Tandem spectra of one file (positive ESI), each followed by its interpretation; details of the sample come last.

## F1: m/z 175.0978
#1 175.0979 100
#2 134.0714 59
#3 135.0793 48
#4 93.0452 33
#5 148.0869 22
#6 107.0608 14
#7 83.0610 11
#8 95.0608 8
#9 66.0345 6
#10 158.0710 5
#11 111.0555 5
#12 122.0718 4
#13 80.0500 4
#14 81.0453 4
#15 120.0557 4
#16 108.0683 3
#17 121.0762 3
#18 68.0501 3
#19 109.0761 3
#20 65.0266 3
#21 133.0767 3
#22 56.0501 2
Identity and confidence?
Composition C9H11N4+; not identified further. Confidence 0.99. Observed at 11.0 min.
Annotated peaks: 66.0345 C4H4N+; 68.0501 C4H6N+; 80.0500 C5H6N+ loss of C4H5N3; 81.0453 C4H5N2+ loss of C5H6N2; 83.0610 C4H7N2+ loss of C5H4N2; 93.0452 C5H5N2+ loss of C4H6N2; 95.0608 C5H7N2+ loss of C4H4N2; 107.0608 C6H7N2+ loss of C3H4N2; 109.0761 C6H9N2+ loss of C3H2N2; 120.0557 C6H6N3+ loss of C3H5N; 121.0762 C7H9N2+ loss of C2H2N2; 122.0718 C6H8N3+ loss of C3H3N; 133.0767 C8H9N2+ loss of CH2N2; 134.0714 C7H8N3+ loss of C2H3N; 135.0793 C7H9N3+•; 148.0869 C8H10N3+ loss of HCN; 158.0710 C9H8N3+ loss of NH3; 175.0979 C9H11N4+ (precursor)

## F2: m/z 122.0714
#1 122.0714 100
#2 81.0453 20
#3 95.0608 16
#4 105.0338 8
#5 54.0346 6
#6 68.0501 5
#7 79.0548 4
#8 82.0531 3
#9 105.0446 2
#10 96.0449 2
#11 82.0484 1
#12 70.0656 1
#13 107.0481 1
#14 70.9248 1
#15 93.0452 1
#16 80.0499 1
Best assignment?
Composition C6H8N3+; not identified further. Confidence 1.00. Observed at 11.0 min.
Annotated peaks: 54.0346 C3H4N+ loss of C3H4N2; 68.0501 C4H6N+ loss of C2H2N2; 81.0453 C4H5N2+ loss of C2H3N; 95.0608 C5H7N2+ loss of HCN; 105.0446 C6H5N2+ loss of NH3; 122.0714 C6H8N3+ (precursor)

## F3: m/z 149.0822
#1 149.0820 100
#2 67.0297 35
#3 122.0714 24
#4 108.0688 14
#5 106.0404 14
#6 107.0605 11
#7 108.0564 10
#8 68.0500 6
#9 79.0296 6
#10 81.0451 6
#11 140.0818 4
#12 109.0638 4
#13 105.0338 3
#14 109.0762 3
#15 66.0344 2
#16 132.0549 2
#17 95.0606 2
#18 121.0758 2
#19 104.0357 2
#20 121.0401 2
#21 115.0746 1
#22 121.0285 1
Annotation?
Composition C7H9N4+; not identified further. Confidence 1.00. Observed at 11.1 min.
Annotated peaks: 66.0344 C4H4N+ loss of C3H5N3; 67.0297 C3H3N2+ loss of C4H6N2; 68.0500 C4H6N+ loss of C3H3N3; 79.0296 C4H3N2+ loss of C3H6N2; 81.0451 C4H5N2+ loss of C3H4N2; 95.0606 C5H7N2+ loss of C2H2N2; 106.0404 C5H4N3+ loss of C2H5N; 107.0605 C6H7N2+ loss of CH2N2; 108.0564 C5H6N3+ loss of C2H3N; 108.0688 C6H8N2+•; 109.0638 C5H7N3+•; 109.0762 C6H9N2+ loss of CN2; 122.0714 C6H8N3+ loss of HCN; 132.0549 C7H6N3+ loss of NH3; 149.0820 C7H9N4+ (precursor)

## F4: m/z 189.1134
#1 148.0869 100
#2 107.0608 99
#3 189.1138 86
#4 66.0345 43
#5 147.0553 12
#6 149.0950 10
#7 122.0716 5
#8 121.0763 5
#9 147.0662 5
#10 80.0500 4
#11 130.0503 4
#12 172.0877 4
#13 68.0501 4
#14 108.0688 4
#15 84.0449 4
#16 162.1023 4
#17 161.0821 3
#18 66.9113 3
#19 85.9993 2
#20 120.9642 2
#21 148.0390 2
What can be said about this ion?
Composition C10H13N4+; not identified further. Confidence 0.99. Observed at 11.2 min.
Annotated peaks: 66.0345 C4H4N+; 68.0501 C4H6N+; 80.0500 C5H6N+; 107.0608 C6H7N2+ loss of C4H6N2; 121.0763 C7H9N2+ loss of C3H4N2; 122.0716 C6H8N3+ loss of C4H5N; 147.0662 C7H7N4+ loss of C3H6; 148.0869 C8H10N3+ loss of C2H3N; 149.0950 C8H11N3+•; 172.0877 C10H10N3+ loss of NH3; 189.1138 C10H13N4+ (precursor)

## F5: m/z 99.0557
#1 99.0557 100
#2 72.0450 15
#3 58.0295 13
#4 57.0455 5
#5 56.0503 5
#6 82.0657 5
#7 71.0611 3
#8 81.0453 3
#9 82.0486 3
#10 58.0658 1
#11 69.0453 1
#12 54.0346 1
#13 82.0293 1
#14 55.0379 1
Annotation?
Composition C4H7N2O+; not identified further. Confidence 1.00. Observed at 11.2 min.
Annotated peaks: 54.0346 C3H4N+ loss of CH3NO; 56.0503 C3H6N+ loss of HNCO; 57.0455 C2H5N2+ loss of C2H2O; 58.0295 C2H4NO+ loss of C2H3N; 69.0453 C3H5N2+ loss of CH2O; 71.0611 C3H7N2+ loss of CO; 72.0450 C3H6NO+ loss of HCN; 81.0453 C4H5N2+ loss of H2O; 82.0293 C4H4NO+ loss of NH3; 99.0557 C4H7N2O+ (precursor)

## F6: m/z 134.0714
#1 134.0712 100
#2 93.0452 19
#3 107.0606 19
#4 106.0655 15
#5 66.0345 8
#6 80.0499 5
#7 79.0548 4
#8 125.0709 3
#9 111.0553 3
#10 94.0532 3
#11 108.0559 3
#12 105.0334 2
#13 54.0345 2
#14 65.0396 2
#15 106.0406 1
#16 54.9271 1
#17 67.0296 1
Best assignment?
Composition C7H8N3+; not identified further. Confidence 1.00. Observed at 11.3 min.
Annotated peaks: 54.0345 C3H4N+ loss of C4H4N2; 65.0396 C5H5+ loss of C2H3N3; 66.0345 C4H4N+ loss of C3H4N2; 67.0296 C3H3N2+ loss of C4H5N; 79.0548 C6H7+ loss of CHN3; 80.0499 C5H6N+ loss of C2H2N2; 93.0452 C5H5N2+ loss of C2H3N; 94.0532 C5H6N2+•; 106.0406 C5H4N3+ loss of C2H4; 107.0606 C6H7N2+ loss of HCN; 108.0559 C5H6N3+ loss of C2H2; 134.0712 C7H8N3+ (precursor)

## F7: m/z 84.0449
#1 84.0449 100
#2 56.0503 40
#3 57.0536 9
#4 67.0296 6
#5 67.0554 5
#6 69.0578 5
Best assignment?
Composition C4H6NO+; not identified further. May be an in-source fragment. Confidence 0.98. Observed at 11.4 min.
Annotated peaks: 56.0503 C3H6N+ loss of CO; 84.0449 C4H6NO+ (precursor)

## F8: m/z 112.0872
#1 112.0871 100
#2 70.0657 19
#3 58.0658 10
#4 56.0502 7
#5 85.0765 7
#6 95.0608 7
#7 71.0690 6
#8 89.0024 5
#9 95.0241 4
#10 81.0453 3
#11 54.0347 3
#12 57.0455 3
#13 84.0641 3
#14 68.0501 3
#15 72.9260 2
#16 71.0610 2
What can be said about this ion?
Unknown. Observed at 11.4 min.

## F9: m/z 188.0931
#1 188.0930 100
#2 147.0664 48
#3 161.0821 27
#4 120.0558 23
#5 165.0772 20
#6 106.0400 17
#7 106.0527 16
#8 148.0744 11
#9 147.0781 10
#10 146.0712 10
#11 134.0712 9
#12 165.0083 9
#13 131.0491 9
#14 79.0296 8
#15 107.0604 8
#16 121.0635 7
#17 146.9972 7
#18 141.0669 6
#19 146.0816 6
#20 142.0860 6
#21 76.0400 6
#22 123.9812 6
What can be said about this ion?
Composition C9H10N5+; not identified further. Confidence 0.98. Observed at 11.5 min.
Annotated peaks: 79.0296 C4H3N2+; 106.0400 C5H4N3+ loss of C4H6N2; 106.0527 C6H6N2+•; 107.0604 C6H7N2+ loss of C3H3N3; 120.0558 C6H6N3+ loss of C3H4N2; 121.0635 C6H7N3+•; 134.0712 C7H8N3+ loss of C2H2N2; 146.0712 C8H8N3+ loss of CH2N2; 147.0664 C7H7N4+ loss of C2H3N; 148.0744 C7H8N4+•; 161.0821 C8H9N4+ loss of HCN; 188.0930 C9H10N5+ (precursor)

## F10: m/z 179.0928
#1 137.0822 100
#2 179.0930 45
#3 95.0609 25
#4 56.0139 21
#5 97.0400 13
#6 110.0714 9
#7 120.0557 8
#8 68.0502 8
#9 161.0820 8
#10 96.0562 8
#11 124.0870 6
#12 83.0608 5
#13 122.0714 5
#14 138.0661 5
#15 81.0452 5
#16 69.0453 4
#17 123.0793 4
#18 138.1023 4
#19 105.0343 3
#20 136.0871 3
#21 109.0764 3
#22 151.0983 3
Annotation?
Composition C8H11N4O+; not identified further. Class: Azoles. Confidence 1.00. Observed at 11.5 min.
Annotated peaks: 56.0139 C2H2NO+; 68.0502 C4H6N+; 81.0452 C4H5N2+ loss of C4H6N2O; 83.0608 C4H7N2+ loss of C4H4N2O; 95.0609 C5H7N2+ loss of C3H4N2O; 96.0562 C4H6N3+ loss of C4H5NO; 97.0400 C4H5N2O+ loss of C4H6N2; 110.0714 C5H8N3+ loss of C3H3NO; 120.0557 C6H6N3+ loss of C2H5NO; 122.0714 C6H8N3+ loss of C2H3NO; 124.0870 C6H10N3+ loss of C2HNO; 137.0822 C6H9N4+ loss of C2H2O; 138.0661 C6H8N3O+ loss of C2H3N; 161.0820 C8H9N4+ loss of H2O; 179.0930 C8H11N4O+ (precursor)

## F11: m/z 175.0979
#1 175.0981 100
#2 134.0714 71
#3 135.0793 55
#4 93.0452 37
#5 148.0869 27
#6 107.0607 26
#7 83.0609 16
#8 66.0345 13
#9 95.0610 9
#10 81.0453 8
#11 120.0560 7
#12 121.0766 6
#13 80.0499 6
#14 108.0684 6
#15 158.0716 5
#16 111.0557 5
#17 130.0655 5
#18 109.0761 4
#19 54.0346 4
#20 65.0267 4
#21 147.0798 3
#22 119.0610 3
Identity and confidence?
Composition C9H11N4+; not identified further. Confidence 0.99. Observed at 11.5 min.
Annotated peaks: 54.0346 C3H4N+; 66.0345 C4H4N+; 80.0499 C5H6N+ loss of C4H5N3; 81.0453 C4H5N2+ loss of C5H6N2; 83.0609 C4H7N2+ loss of C5H4N2; 93.0452 C5H5N2+ loss of C4H6N2; 95.0610 C5H7N2+ loss of C4H4N2; 107.0607 C6H7N2+ loss of C3H4N2; 109.0761 C6H9N2+ loss of C3H2N2; 120.0560 C6H6N3+ loss of C3H5N; 121.0766 C7H9N2+ loss of C2H2N2; 134.0714 C7H8N3+ loss of C2H3N; 135.0793 C7H9N3+•; 148.0869 C8H10N3+ loss of HCN; 158.0716 C9H8N3+ loss of NH3; 175.0981 C9H11N4+ (precursor)

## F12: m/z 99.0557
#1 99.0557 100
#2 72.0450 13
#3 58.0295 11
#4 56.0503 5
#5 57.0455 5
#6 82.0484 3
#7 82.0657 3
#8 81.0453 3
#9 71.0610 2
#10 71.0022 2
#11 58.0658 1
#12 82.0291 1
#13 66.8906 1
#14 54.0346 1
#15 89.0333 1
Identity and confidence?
Tentative composition C4H7N2O+. Confidence 0.80. Observed at 11.6 min.
Annotated peaks: 54.0346 C3H4N+ loss of CH3NO; 56.0503 C3H6N+ loss of HNCO; 57.0455 C2H5N2+ loss of C2H2O; 58.0295 C2H4NO+ loss of C2H3N; 71.0610 C3H7N2+ loss of CO; 72.0450 C3H6NO+ loss of HCN; 81.0453 C4H5N2+ loss of H2O; 82.0291 C4H4NO+ loss of NH3; 99.0557 C4H7N2O+ (precursor)

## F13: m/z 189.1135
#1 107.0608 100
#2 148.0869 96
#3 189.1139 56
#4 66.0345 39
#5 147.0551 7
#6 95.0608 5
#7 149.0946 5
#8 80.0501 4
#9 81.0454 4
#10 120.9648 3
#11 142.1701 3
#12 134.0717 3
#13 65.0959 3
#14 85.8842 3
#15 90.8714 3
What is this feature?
Composition C10H13N4+; not identified further. Confidence 1.00. Observed at 11.7 min.
Annotated peaks: 66.0345 C4H4N+; 95.0608 C5H7N2+ loss of C5H6N2; 107.0608 C6H7N2+ loss of C4H6N2; 148.0869 C8H10N3+ loss of C2H3N; 189.1139 C10H13N4+ (precursor)

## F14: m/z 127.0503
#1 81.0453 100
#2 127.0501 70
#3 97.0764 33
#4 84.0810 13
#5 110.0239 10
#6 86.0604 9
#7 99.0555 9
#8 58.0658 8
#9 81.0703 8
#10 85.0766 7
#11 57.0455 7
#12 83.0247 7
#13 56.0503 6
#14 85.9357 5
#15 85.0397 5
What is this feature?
C5H7N2O2+; most likely C5H6N2O2 as [M+H]+. No structure assigned. Confidence 0.97. Observed at 11.7 min.
Annotated peaks: 56.0503 C3H6N+ loss of C2HNO2; 57.0455 C2H5N2+ loss of C3H2O2; 81.0453 C4H5N2+ loss of CH2O2; 83.0247 C3H3N2O+ loss of C2H4O; 85.0397 C3H5N2O+ loss of C2H2O; 99.0555 C4H7N2O+ loss of CO; 110.0239 C5H4NO2+ loss of NH3; 127.0501 C5H7N2O2+ (precursor)
Structure candidates for C5H6N2O2 [M+H]+, most likely first: 4-imidazoleacetic acid, O=C(O)Cc1cnc[nH]1 (34%); not listed (66%)

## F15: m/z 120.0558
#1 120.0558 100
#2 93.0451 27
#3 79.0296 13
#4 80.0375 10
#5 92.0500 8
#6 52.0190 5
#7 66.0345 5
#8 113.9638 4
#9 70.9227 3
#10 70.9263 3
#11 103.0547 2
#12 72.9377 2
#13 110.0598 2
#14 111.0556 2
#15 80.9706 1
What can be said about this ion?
Composition C6H6N3+; not identified further. Confidence 1.00. Observed at 11.7 min.
Annotated peaks: 52.0190 C3H2N+ loss of C3H4N2; 66.0345 C4H4N+ loss of C2H2N2; 79.0296 C4H3N2+ loss of C2H3N; 80.0375 C4H4N2+•; 93.0451 C5H5N2+ loss of HCN; 120.0558 C6H6N3+ (precursor)

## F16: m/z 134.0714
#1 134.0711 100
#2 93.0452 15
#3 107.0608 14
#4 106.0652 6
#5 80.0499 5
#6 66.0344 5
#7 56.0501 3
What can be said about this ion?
Composition C7H8N3+; not identified further. Confidence 1.00. Observed at 11.8 min.
Annotated peaks: 56.0501 C3H6N+ loss of C4H2N2; 66.0344 C4H4N+ loss of C3H4N2; 80.0499 C5H6N+ loss of C2H2N2; 93.0452 C5H5N2+ loss of C2H3N; 107.0608 C6H7N2+ loss of HCN; 134.0711 C7H8N3+ (precursor)

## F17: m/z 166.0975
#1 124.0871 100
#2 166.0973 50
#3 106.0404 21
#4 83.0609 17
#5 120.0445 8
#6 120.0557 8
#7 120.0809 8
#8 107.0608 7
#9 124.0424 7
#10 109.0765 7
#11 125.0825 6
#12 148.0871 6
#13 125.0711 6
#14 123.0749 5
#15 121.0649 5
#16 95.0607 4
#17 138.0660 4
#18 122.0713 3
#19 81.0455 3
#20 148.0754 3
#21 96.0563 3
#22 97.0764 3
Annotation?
C8H12N3O+; most likely C8H11N3O as [M+H]+. No structure assigned. Confidence 0.91. Observed at 11.8 min.
Annotated peaks: 83.0609 C4H7N2+ loss of C4H5NO; 106.0404 C5H4N3+ loss of C3H8O; 107.0608 C6H7N2+ loss of C2H5NO; 109.0765 C6H9N2+ loss of C2H3NO; 120.0445 C7H6NO+ loss of CH6N2; 120.0557 C6H6N3+ loss of C2H6O; 124.0871 C6H10N3+ loss of C2H2O; 125.0711 C6H9N2O+ loss of C2H3N; 148.0871 C8H10N3+ loss of H2O; 166.0973 C8H12N3O+ (precursor)

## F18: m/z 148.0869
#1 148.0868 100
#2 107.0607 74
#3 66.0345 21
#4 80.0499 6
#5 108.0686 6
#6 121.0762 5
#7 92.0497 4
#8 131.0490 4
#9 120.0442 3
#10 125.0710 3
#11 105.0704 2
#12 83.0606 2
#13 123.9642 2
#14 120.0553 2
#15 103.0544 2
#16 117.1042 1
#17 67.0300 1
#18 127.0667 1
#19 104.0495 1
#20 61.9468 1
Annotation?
Composition C8H10N3+; not identified further. Confidence 1.00. Observed at 11.9 min.
Annotated peaks: 66.0345 C4H4N+ loss of C4H6N2; 80.0499 C5H6N+ loss of C3H4N2; 92.0497 C6H6N+ loss of C2H4N2; 107.0607 C6H7N2+ loss of C2H3N; 121.0762 C7H9N2+ loss of HCN; 148.0868 C8H10N3+ (precursor)

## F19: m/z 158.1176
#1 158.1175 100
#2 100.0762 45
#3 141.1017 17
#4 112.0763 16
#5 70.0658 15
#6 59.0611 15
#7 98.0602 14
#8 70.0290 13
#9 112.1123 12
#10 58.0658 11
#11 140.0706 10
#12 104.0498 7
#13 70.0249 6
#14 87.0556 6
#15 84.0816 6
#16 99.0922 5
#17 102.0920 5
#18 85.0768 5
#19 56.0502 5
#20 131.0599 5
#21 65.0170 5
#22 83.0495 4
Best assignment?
Composition C8H16NO2+; not identified further. Confidence 0.99. Observed at 12.0 min.
Annotated peaks: 56.0502 C3H6N+; 58.0658 C3H8N+; 70.0290 C3H4NO+ loss of C5H12O; 70.0658 C4H8N+ loss of C4H8O2; 83.0495 C5H7O+ loss of C3H9NO; 84.0816 C5H10N+ loss of C3H6O2; 98.0602 C5H8NO+ loss of C3H8O; 100.0762 C5H10NO+ loss of C3H6O; 102.0920 C5H12NO+ loss of C3H4O; 112.0763 C6H10NO+ loss of C2H6O; 112.1123 C7H14N+ loss of CH2O2; 158.1175 C8H16NO2+ (precursor)

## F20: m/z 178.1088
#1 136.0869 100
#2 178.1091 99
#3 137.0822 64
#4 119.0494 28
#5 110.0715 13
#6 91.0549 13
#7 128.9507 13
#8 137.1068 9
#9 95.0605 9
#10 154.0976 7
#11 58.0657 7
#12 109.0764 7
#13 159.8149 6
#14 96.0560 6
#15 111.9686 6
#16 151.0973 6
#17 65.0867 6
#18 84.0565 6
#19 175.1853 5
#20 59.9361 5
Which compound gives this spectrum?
Composition C8H12N5+; not identified further. Confidence 1.00. Observed at 12.0 min.
Annotated peaks: 58.0657 C3H8N+; 84.0565 C3H6N3+ loss of C5H6N2; 95.0605 C5H7N2+ loss of C3H5N3; 96.0560 C4H6N3+ loss of C4H6N2; 109.0764 C6H9N2+ loss of C2H3N3; 110.0715 C5H8N3+ loss of C3H4N2; 136.0869 C7H10N3+ loss of CH2N2; 137.0822 C6H9N4+ loss of C2H3N; 151.0973 C7H11N4+ loss of HCN; 178.1091 C8H12N5+ (precursor)

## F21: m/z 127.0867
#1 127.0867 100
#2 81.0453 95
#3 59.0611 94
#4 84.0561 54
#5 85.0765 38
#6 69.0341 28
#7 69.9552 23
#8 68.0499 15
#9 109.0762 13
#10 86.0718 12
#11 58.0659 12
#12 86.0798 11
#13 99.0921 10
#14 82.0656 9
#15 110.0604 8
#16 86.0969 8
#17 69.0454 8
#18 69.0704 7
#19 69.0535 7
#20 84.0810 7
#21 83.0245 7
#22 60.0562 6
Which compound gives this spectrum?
C6H11N2O+; most likely C6H10N2O as [M+H]+. No structure assigned. Confidence 0.73. Observed at 12.1 min.
Annotated peaks: 58.0659 C3H8N+ loss of C3H3NO; 59.0611 C2H7N2+ loss of C4H4O; 68.0499 C4H6N+ loss of C2H5NO; 69.0341 C4H5O+ loss of C2H6N2; 69.0454 C3H5N2+ loss of C3H6O; 69.0704 C5H9+ loss of CH2N2O; 81.0453 C4H5N2+ loss of C2H6O; 82.0656 C5H8N+ loss of CH3NO; 83.0245 C3H3N2O+ loss of C3H8; 84.0810 C5H10N+ loss of HNCO; 85.0765 C4H9N2+ loss of C2H2O; 99.0921 C5H11N2+ loss of CO; 109.0762 C6H9N2+ loss of H2O; 110.0604 C6H8NO+ loss of NH3; 127.0867 C6H11N2O+ (precursor)

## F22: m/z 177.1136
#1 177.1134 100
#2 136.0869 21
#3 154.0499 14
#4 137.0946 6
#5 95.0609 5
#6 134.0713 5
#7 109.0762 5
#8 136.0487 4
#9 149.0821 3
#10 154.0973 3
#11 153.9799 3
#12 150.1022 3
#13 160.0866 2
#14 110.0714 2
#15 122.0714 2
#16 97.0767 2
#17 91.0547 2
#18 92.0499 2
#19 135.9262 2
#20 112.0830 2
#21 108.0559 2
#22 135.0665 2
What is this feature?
Composition C9H13N4+; not identified further. Confidence 1.00. Observed at 12.1 min.
Annotated peaks: 91.0547 C7H7+ loss of C2H6N4; 92.0499 C6H6N+ loss of C3H7N3; 95.0609 C5H7N2+ loss of C4H6N2; 97.0767 C5H9N2+ loss of C4H4N2; 108.0559 C5H6N3+ loss of C4H7N; 109.0762 C6H9N2+ loss of C3H4N2; 110.0714 C5H8N3+ loss of C4H5N; 122.0714 C6H8N3+ loss of C3H5N; 134.0713 C7H8N3+ loss of C2H5N; 135.0665 C6H7N4+ loss of C3H6; 136.0869 C7H10N3+ loss of C2H3N; 137.0946 C7H11N3+•; 149.0821 C7H9N4+ loss of C2H4; 150.1022 C8H12N3+ loss of HCN; 160.0866 C9H10N3+ loss of NH3; 177.1134 C9H13N4+ (precursor)

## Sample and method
MS platform: Q Exactive Plus
Run type: standard
Material: carnitine standard
Method: positive mode, Q Exactive Plus
Title: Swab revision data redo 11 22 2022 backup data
Keywords: mass spectrometry, Carnitine, Cyclobenzaprine, Hydroxybupropion, Phenylacetyl L-glutamine
